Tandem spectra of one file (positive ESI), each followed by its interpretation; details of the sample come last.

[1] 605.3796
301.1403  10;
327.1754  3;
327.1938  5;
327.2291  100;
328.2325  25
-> Unknown. Retention 398 s.

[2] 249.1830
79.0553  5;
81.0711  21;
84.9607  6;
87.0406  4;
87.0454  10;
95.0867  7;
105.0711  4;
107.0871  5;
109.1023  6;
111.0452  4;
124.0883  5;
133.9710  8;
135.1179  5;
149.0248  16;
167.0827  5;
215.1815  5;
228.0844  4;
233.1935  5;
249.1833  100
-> C14H26NaO2+; most likely C14H26O2 as [M+Na]+. No structure assigned. This ion alone may not settle the call. Retention 350 s.
Annotated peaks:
  m/z 79.0553 C6H7+
  m/z 81.0711 C6H9+
  m/z 87.0454 C4H7O2+
  m/z 95.0867 C7H11+
  m/z 105.0711 C8H9+
  m/z 109.1023 C8H13+
  m/z 135.1179 C10H15+
  m/z 249.1833 C14H26NaO2+ precursor

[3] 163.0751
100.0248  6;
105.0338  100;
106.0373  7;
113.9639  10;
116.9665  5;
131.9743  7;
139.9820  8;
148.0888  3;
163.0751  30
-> Ion formula C10H11O2+; adduct and structure open. Retention 390 s.
Ranked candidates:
  3-hydroxypropyl benzoate, O=C(OCCCO)c1ccccc1 as [M+H-H2O]+ (5%)
  Benzoylacetone, CC(=O)CC(=O)c1ccccc1 as [M+H]+ (5%)
  Allyl benzoate, C=CCOC(=O)c1ccccc1 as [M+H]+ (4%)
  not listed (86%)
Annotated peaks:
  m/z 105.0338 C7H5O+ (C3H6O lost)
  m/z 163.0751 C10H11O2+ precursor

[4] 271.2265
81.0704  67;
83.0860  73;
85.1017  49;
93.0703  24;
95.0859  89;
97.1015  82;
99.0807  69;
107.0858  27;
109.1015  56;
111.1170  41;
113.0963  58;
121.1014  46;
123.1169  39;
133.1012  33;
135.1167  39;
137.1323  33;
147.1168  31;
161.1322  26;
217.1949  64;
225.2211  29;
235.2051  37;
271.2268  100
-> C16H31O3+; most likely C16H30O3 as [M+H]+. No structure assigned. Retention 377 s.
Annotated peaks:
  m/z 81.0704 C6H9+
  m/z 83.0860 C6H11+
  m/z 85.1017 C6H13+
  m/z 93.0703 C7H9+
  m/z 95.0859 C7H11+
  m/z 97.1015 C7H13+
  m/z 99.0807 C6H11O+
  m/z 107.0858 C8H11+
  m/z 109.1015 C8H13+
  m/z 111.1170 C8H15+
  m/z 113.0963 C7H13O+
  m/z 121.1014 C9H13+
  m/z 123.1169 C9H15+
  m/z 133.1012 C10H13+
  m/z 135.1167 C10H15+
  m/z 137.1323 C10H17+
  m/z 147.1168 C11H15+
  m/z 217.1949 C16H25+ (3 H2O lost)
  m/z 225.2211 C15H29O+ (CH2O2 lost)
  m/z 271.2268 C16H31O3+ precursor

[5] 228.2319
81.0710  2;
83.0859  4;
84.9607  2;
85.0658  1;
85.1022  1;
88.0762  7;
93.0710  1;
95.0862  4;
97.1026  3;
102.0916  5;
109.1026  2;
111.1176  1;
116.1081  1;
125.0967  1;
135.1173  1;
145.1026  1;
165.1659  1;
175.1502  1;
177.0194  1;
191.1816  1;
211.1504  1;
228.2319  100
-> C14H30NO+; most likely C14H29NO as [M+H]+. No structure assigned. Retention 403 s.
Ranked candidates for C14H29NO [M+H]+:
  Tetradecanamide, CCCCCCCCCCCCCC(N)=O (22%)
  not listed (78%)
Annotated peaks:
  m/z 81.0710 C6H9+
  m/z 83.0859 C6H11+
  m/z 85.0658 C5H9O+
  m/z 85.1022 C6H13+
  m/z 88.0762 C4H10NO+
  m/z 93.0710 C7H9+
  m/z 95.0862 C7H11+
  m/z 102.0916 C5H12NO+
  m/z 109.1026 C8H13+
  m/z 111.1176 C8H15+
  m/z 116.1081 C6H14NO+
  m/z 125.0967 C8H13O+
  m/z 228.2319 C14H30NO+ precursor

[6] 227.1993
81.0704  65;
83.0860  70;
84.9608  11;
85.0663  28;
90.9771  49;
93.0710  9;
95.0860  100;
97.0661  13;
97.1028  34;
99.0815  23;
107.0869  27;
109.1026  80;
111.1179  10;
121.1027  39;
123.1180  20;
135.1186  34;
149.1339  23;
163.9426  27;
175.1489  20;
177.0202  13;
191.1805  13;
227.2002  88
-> C14H27O2+; most likely C14H26O2 as [M+H]+. No structure assigned. Retention 352 s.
Annotated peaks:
  m/z 81.0704 C6H9+
  m/z 83.0860 C6H11+
  m/z 93.0710 C7H9+
  m/z 95.0860 C7H11+
  m/z 97.0661 C6H9O+
  m/z 99.0815 C6H11O+
  m/z 111.1179 C8H15+
  m/z 123.1180 C9H15+
  m/z 149.1339 C11H17+ (C3H10O2 lost)
  m/z 175.1489 C13H19+ (CH8O2 lost)
  m/z 191.1805 C14H23+ (2 H2O lost)
  m/z 227.2002 C14H27O2+ precursor

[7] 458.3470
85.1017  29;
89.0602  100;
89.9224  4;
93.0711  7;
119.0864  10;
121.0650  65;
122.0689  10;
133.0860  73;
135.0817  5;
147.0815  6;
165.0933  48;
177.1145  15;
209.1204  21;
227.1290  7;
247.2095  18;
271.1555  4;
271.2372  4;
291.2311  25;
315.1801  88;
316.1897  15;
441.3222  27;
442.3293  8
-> Ion formula C25H48NO6+; adduct and structure open. Class: Benzene and substituted derivatives. Retention 407 s.
Annotated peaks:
  m/z 85.1017 C6H13+
  m/z 93.0711 C7H9+
  m/z 119.0864 C9H11+
  m/z 121.0650 C8H9O+
  m/z 135.0817 C9H11O+
  m/z 147.0815 C10H11O+
  m/z 209.1204 C15H15N+•
  m/z 227.1290 C12H19O4+
  m/z 271.1555 C14H23O5+
  m/z 315.1801 C16H27O6+
  m/z 441.3222 C25H45O6+ (NH3 lost)

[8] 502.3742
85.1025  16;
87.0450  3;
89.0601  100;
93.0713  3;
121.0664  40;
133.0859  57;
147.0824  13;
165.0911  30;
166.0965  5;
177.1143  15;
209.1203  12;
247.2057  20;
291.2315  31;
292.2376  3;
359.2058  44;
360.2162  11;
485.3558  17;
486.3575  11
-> Ion formula C27H52NO7+; adduct and structure open. This ion alone may not settle the call. Retention 403 s.
Annotated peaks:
  m/z 85.1025 C6H13+
  m/z 165.0911 C10H13O2+
  m/z 209.1203 C15H15N+•
  m/z 247.2057 C17H27O+
  m/z 359.2058 C18H31O7+

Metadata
Mass spectrometer: Q Exactive
Preparation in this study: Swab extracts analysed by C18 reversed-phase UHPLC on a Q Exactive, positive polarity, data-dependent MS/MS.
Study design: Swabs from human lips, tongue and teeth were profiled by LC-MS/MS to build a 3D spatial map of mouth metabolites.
Run type: standard
Method: C18 RP-UHPLC, Q Exactive, positive mode
Dataset: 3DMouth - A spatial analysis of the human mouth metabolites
